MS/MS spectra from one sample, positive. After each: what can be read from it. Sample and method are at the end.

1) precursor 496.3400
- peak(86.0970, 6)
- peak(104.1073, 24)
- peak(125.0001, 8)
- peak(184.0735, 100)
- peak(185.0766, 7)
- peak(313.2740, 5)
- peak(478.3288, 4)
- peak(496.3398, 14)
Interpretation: Level 3: LPC 16:0 | C24H50NO7P | [M+H]+. Branching and the place of the chain on the backbone are not determined. RT 421 s.
Fragment ions: m/z 86.0970 C5H12N+; m/z 104.1073 C5H14NO+; m/z 125.0001 C2H6O4P+; m/z 184.0735 C5H15NO4P+; m/z 313.2740 C19H37O3+; m/z 478.3288 C24H49NO6P+ loss of H2O; m/z 496.3398 precursor

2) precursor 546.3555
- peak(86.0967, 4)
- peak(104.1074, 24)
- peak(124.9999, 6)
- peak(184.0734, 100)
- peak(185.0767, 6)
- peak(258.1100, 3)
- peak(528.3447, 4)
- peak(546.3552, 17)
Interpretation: Lipid: LPC 20:3 (C28H52NO7P, [M+H]+). RT 423 s.
Fragment ions: m/z 86.0967 C5H12N+; m/z 104.1074 C5H14NO+; m/z 124.9999 C2H6O4P+; m/z 184.0734 C5H15NO4P+; m/z 528.3447 C28H51NO6P+ loss of H2O; m/z 546.3552 precursor

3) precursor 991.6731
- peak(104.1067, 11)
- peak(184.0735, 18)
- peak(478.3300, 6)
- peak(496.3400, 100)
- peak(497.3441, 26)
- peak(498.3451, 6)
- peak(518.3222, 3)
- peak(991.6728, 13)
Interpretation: Composition C48H101N2O14P2+; not identified further. Class: Glycerophospholipids. Estimated probability 0.98. RT 423 s.
Fragment ions: m/z 104.1067 C5H14NO+; m/z 184.0735 C5H15NO4P+; m/z 478.3300 C24H49NO6P+; m/z 496.3400 C24H51NO7P+; m/z 991.6728 precursor

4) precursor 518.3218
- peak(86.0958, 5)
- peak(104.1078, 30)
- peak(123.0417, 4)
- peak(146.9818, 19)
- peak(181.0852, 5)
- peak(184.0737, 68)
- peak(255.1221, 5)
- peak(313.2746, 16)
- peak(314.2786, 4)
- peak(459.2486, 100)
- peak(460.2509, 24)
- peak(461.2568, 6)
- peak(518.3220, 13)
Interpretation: Lipid LPC 16:0 (C24H50NO7P, [M+Na]+); chains and positions are not fixed. Estimated probability 0.93. RT 423 s.
Fragment ions: m/z 86.0958 C5H12N+; m/z 104.1078 C5H14NO+; m/z 146.9818 C2H5NaO4P+; m/z 313.2746 C19H37O3+; m/z 459.2486 C21H41NaO7P+ loss of C3H9N; m/z 518.3220 precursor

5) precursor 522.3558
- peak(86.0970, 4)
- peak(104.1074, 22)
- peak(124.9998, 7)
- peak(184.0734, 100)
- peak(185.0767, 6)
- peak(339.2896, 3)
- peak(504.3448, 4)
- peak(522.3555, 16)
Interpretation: Lipid: LPC 18:1 (C26H52NO7P, [M+H]+). RT 431 s.
Fragment ions: m/z 86.0970 C5H12N+; m/z 104.1074 C5H14NO+; m/z 124.9998 C2H6O4P+; m/z 184.0734 C5H15NO4P+; m/z 504.3448 C26H51NO6P+ loss of H2O; m/z 522.3555 precursor

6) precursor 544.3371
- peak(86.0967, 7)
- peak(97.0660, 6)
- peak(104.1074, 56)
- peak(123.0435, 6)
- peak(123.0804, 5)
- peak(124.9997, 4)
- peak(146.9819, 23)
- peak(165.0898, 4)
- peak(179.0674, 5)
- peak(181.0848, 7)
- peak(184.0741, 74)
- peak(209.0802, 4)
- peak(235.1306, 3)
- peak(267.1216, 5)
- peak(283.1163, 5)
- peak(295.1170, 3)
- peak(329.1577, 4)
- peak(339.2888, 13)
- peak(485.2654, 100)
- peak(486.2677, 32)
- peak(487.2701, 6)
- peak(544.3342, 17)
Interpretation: C26H52NNaO7P+; most likely C26H52NO7P as [M+Na]+. No structure assigned. Estimated probability 0.96. RT 431 s.
Fragment ions: m/z 86.0967 C5H12N+; m/z 104.1074 C5H14NO+; m/z 146.9819 C2H5NaO4P+; m/z 179.0674 C8H12NaO3+; m/z 485.2654 C23H43NaO7P+ loss of C3H9N; m/z 544.3342 precursor

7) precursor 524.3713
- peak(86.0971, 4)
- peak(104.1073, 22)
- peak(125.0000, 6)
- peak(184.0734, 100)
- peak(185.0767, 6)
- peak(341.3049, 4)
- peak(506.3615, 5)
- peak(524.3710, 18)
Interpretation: lysophosphatidylcholine; LPC 18:0; C26H54NO7P; [M+H]+. RT 459 s.
Fragment ions: m/z 86.0971 C5H12N+; m/z 104.1073 C5H14NO+; m/z 125.0000 C2H6O4P+; m/z 184.0734 C5H15NO4P+; m/z 506.3615 C26H53NO6P+ loss of H2O; m/z 524.3710 precursor

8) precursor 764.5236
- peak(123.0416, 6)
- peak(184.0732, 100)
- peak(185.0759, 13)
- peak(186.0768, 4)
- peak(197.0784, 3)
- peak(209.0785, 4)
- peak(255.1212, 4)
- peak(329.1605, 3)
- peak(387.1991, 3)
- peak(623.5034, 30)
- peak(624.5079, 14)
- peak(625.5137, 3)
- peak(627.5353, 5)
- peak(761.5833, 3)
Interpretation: Composition C43H75NO8P+; not identified further. Estimated probability 0.99. RT 509 s.
Fragment ions: m/z 184.0732 C5H15NO4P+; m/z 627.5353 C41H71O4+

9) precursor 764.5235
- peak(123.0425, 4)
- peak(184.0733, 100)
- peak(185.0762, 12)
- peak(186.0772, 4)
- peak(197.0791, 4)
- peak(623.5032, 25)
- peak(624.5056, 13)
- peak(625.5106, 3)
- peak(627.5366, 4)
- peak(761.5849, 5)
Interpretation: Composition C43H75NO8P+; not identified further. Estimated probability 0.99. RT 512 s.
Fragment ions: m/z 184.0733 C5H15NO4P+; m/z 627.5366 C41H71O4+

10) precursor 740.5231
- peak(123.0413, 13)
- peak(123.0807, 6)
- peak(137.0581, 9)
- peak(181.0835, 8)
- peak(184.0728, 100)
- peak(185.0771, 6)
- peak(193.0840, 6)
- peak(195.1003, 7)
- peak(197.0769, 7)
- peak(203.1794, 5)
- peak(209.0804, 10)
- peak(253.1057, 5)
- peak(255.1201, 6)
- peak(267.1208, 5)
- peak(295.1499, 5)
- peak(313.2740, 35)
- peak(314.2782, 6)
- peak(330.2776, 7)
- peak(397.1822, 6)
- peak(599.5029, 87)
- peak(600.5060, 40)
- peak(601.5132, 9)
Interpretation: Composition C41H75NO8P+; not identified further. Estimated probability 1.00. RT 557 s.
Fragment ions: m/z 184.0728 C5H15NO4P+; m/z 203.1794 C15H23+; m/z 313.2740 C19H37O3+; m/z 599.5029 C39H67O4+

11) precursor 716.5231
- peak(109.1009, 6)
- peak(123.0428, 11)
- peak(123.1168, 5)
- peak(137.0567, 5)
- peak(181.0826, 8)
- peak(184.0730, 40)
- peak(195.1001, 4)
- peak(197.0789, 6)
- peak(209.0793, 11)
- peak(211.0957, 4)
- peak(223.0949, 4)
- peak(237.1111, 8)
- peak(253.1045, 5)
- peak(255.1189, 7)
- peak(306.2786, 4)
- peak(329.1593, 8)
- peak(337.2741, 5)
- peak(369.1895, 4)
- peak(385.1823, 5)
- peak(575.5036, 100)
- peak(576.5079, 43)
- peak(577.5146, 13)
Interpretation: Composition C39H75NO8P+; not identified further. Estimated probability 0.99. RT 588 s.
Fragment ions: m/z 109.1009 C8H13+; m/z 123.1168 C9H15+; m/z 184.0730 C5H15NO4P+; m/z 337.2741 C21H37O3+; m/z 575.5036 C37H67O4+

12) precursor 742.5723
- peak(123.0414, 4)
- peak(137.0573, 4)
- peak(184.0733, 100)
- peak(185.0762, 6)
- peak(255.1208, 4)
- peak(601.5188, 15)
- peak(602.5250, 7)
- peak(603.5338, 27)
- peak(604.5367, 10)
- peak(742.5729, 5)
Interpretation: Level 3: PC O-34:3 | C42H80NO7P | [M+H]+. RT 590 s.
Fragment ions: m/z 184.0733 C5H15NO4P+; m/z 601.5188 C39H69O4+; m/z 742.5729 precursor

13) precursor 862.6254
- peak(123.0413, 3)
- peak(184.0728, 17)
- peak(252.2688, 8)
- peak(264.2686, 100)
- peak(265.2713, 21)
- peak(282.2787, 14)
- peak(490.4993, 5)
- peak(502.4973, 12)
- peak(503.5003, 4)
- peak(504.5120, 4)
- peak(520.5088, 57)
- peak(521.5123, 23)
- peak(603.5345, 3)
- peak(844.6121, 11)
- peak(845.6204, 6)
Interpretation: C46H87NO13, seen as [M+H]+: Hex2Cer 18:1;O2/16:0. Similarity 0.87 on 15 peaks. RT 600 s.
Fragment ions: m/z 252.2688 C17H34N+; m/z 264.2686 C18H34N+; m/z 490.4993 C33H64NO+; m/z 520.5088 C34H66NO2+

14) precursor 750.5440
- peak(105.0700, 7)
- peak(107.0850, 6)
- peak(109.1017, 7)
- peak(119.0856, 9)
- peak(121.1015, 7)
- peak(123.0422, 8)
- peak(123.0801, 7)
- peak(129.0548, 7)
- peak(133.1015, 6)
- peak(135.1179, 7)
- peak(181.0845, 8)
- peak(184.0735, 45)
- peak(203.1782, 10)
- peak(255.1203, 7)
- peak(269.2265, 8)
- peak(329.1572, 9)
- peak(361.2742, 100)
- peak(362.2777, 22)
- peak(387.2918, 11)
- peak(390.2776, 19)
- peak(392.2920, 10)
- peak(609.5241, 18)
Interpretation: Composition C43H77NO7P+; not identified further. Estimated probability 1.00. RT 603 s.
Fragment ions: m/z 105.0700 C8H9+; m/z 107.0850 C8H11+; m/z 109.1017 C8H13+; m/z 119.0856 C9H11+; m/z 121.1015 C9H13+; m/z 129.0548 C6H9O3+; m/z 133.1015 C10H13+; m/z 135.1179 C10H15+; m/z 184.0735 C5H15NO4P+; m/z 269.2265 C20H29+; m/z 361.2742 C23H37O3+; m/z 387.2918 C28H37N+•; m/z 390.2776 C20H41NO4P+

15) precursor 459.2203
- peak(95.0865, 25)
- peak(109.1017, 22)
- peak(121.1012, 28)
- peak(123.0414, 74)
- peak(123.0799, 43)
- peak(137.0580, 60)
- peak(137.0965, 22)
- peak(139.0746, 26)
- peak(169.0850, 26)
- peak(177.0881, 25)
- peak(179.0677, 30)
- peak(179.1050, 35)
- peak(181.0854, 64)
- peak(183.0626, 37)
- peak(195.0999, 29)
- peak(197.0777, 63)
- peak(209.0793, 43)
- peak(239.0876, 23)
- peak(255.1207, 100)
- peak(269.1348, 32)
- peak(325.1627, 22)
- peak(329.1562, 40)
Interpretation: Composition C20H36NaO10+; not identified further. This ion alone may not settle the call. Estimated probability 0.90. RT 605 s.
Fragment ions: m/z 95.0865 C7H11+; m/z 109.1017 C8H13+; m/z 121.1012 C9H13+; m/z 137.0965 C9H13O+; m/z 177.0881 C9H14NaO2+; m/z 179.0677 C8H12NaO3+; m/z 179.1050 C9H16NaO2+; m/z 183.0626 C7H12NaO4+; m/z 325.1627 C15H26NaO6+

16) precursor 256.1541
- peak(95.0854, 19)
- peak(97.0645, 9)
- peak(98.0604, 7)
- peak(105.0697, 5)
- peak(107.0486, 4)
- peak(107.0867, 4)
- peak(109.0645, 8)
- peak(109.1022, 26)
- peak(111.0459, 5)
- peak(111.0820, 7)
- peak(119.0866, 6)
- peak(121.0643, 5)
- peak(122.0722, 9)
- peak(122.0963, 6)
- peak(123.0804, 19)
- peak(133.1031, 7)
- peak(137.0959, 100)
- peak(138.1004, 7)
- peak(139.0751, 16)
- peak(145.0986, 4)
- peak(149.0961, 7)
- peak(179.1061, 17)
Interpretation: Composition C13H22NO4+; not identified further. Estimated probability 0.97. RT 632 s.
Fragment ions: m/z 95.0854 C7H11+; m/z 97.0645 C6H9O+; m/z 98.0604 C5H8NO+; m/z 105.0697 C8H9+; m/z 107.0486 C7H7O+; m/z 109.0645 C7H9O+; m/z 109.1022 C8H13+; m/z 119.0866 C9H11+; m/z 121.0643 C8H9O+; m/z 122.0963 C8H12N+; m/z 137.0959 C9H13O+; m/z 139.0751 C8H11O2+; m/z 149.0961 C10H13O+; m/z 179.1061 C11H15O2+ loss of C2H7NO2

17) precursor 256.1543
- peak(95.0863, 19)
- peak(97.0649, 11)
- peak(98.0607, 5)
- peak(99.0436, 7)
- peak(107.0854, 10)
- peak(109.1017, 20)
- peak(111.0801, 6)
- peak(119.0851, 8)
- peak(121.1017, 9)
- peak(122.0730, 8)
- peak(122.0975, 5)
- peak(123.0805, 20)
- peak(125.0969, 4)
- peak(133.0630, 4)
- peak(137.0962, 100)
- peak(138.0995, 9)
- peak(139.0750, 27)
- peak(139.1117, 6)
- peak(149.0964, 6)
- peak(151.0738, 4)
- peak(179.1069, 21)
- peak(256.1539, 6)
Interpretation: Composition C13H22NO4+; not identified further. Estimated probability 0.97. RT 667 s.
Fragment ions: m/z 95.0863 C7H11+; m/z 97.0649 C6H9O+; m/z 98.0607 C5H8NO+; m/z 99.0436 C5H7O2+; m/z 107.0854 C8H11+; m/z 109.1017 C8H13+; m/z 111.0801 C7H11O+; m/z 119.0851 C9H11+; m/z 121.1017 C9H13+; m/z 122.0975 C8H12N+; m/z 137.0962 C9H13O+; m/z 139.0750 C8H11O2+; m/z 139.1117 C9H15O+; m/z 149.0964 C10H13O+; m/z 179.1069 C11H15O2+ loss of C2H7NO2; m/z 256.1539 precursor

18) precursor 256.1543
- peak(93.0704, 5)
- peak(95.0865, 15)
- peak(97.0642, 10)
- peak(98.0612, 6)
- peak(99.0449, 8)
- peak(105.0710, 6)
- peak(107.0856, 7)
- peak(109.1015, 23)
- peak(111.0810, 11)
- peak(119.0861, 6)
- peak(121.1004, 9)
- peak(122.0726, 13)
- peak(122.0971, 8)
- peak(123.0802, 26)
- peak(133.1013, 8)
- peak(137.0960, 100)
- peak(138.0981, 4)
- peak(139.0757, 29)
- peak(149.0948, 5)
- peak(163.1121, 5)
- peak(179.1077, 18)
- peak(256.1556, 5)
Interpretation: Composition C13H22NO4+; not identified further. Estimated probability 0.97. RT 668 s.
Fragment ions: m/z 93.0704 C7H9+; m/z 95.0865 C7H11+; m/z 97.0642 C6H9O+; m/z 98.0612 C5H8NO+; m/z 99.0449 C5H7O2+; m/z 105.0710 C8H9+; m/z 107.0856 C8H11+; m/z 109.1015 C8H13+; m/z 111.0810 C7H11O+; m/z 119.0861 C9H11+; m/z 122.0726 C8H10O+•; m/z 122.0971 C8H12N+; m/z 133.1013 C10H13+; m/z 137.0960 C9H13O+; m/z 139.0757 C8H11O2+; m/z 163.1121 C11H15O+ loss of C2H7NO3; m/z 179.1077 C11H15O2+ loss of C2H7NO2; m/z 256.1556 precursor

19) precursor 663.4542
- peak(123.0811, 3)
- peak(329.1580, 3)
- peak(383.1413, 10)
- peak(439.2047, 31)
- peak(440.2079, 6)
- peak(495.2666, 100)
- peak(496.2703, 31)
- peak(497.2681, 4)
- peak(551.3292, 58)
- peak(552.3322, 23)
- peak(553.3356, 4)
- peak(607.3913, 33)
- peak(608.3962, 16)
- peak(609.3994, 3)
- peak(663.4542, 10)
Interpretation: Putatively Tris(2,4-di-tert-butylphenyl)phosphate (C42H63O4P, [M+H]+): C(C)(C)(C)c1cc(C(C)(C)C)ccc1OP(=O)(Oc1ccc(C(C)(C)C)cc1C(C)(C)C)Oc1ccc(C(C)(C)C)cc1C(C)(C)C. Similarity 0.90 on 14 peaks. RT 692 s.
Fragment ions: m/z 383.1413 C22H24O4P+; m/z 439.2047 C26H32O4P+; m/z 495.2666 C30H40O4P+; m/z 551.3292 C34H48O4P+; m/z 607.3913 C38H56O4P+ loss of C4H8; m/z 663.4542 precursor

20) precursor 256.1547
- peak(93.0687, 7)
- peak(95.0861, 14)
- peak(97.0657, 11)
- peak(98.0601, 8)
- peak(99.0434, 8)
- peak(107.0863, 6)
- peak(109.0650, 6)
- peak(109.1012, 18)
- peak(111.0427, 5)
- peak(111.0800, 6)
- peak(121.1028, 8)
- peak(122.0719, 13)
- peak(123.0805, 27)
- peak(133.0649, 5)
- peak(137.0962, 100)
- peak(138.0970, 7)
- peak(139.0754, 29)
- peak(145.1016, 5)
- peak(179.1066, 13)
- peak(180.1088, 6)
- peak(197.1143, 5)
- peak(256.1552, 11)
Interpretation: Composition C13H22NO4+; not identified further. Estimated probability 0.97. RT 699 s.
Fragment ions: m/z 95.0861 C7H11+; m/z 97.0657 C6H9O+; m/z 98.0601 C5H8NO+; m/z 99.0434 C5H7O2+; m/z 107.0863 C8H11+; m/z 109.0650 C7H9O+; m/z 109.1012 C8H13+; m/z 111.0800 C7H11O+; m/z 122.0719 C8H10O+•; m/z 133.0649 C9H9O+; m/z 137.0962 C9H13O+; m/z 139.0754 C8H11O2+; m/z 145.1016 C11H13+; m/z 179.1066 C11H15O2+ loss of C2H7NO2; m/z 256.1552 precursor

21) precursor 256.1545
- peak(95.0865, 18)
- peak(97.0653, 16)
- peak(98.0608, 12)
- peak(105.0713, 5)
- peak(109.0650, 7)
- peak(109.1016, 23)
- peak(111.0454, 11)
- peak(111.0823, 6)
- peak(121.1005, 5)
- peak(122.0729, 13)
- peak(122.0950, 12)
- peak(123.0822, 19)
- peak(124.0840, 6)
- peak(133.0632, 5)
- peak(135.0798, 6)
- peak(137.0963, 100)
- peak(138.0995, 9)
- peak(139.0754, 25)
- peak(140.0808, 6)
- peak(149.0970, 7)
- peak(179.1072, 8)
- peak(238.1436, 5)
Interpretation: Composition C13H22NO4+; not identified further. Estimated probability 0.97. RT 700 s.
Fragment ions: m/z 95.0865 C7H11+; m/z 97.0653 C6H9O+; m/z 98.0608 C5H8NO+; m/z 109.0650 C7H9O+; m/z 109.1016 C8H13+; m/z 121.1005 C9H13+; m/z 122.0729 C8H10O+•; m/z 135.0798 C9H11O+; m/z 137.0963 C9H13O+; m/z 139.0754 C8H11O2+; m/z 149.0970 C10H13O+; m/z 179.1072 C11H15O2+ loss of C2H7NO2; m/z 238.1436 C13H20NO3+ loss of H2O

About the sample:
Species named by the depositors: Homo sapiens
Instrument: maXis
Sample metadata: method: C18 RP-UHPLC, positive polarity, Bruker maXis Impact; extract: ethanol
Dataset: CIAO C18-LC-MS/MS Positive Polarity
Repository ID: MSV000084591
